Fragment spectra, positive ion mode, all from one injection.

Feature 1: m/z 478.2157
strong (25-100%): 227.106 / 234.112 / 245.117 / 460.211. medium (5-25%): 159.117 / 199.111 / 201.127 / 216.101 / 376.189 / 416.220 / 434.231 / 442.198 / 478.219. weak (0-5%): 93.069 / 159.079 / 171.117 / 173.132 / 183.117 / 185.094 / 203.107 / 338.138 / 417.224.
Not annotated. Retention 6.3 min.

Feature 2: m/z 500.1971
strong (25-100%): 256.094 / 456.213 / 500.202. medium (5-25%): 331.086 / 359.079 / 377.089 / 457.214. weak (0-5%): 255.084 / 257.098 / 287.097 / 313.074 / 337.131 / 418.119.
No annotation. Retention 6.3 min.

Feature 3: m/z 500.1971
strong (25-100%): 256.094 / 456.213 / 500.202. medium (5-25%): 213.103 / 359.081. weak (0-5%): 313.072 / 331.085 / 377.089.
Unknown. Retention 6.3 min.

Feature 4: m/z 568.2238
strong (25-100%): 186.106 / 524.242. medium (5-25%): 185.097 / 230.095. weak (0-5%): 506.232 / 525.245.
Unknown. Retention 4.7 min.

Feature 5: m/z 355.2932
strong (25-100%): 55.054 [C4H7+] / 67.054 [C5H7+] / 69.070 [C5H9+] / 81.070 [C6H9+] / 93.070 [C7H9+] / 95.086 [C7H11+] / 149.095 [C10H13O+]. medium (5-25%): 41.039 [C3H5+] / 43.054 [C3H7+] / 55.018 [C3H3O+] / 57.069 / 77.039 [C6H5+] / 79.054 [C6H7+] / 83.086 [C6H11+] / 91.054 [C7H7+] / 105.070 [C8H9+] / 107.085 [C8H11+] / 109.101 [C8H13+] / 119.085 [C9H11+] / 133.100 / 136.091 / 163.113 [C11H15O+ (loss of C9H24N2O2)].
Precursor ion composition C20H39N2O3+; no structure assigned. Retention 8.2 min.

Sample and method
Source: Penicillium atrosanguineum
MS platform: 6545 Q-TOF LC/MS
Study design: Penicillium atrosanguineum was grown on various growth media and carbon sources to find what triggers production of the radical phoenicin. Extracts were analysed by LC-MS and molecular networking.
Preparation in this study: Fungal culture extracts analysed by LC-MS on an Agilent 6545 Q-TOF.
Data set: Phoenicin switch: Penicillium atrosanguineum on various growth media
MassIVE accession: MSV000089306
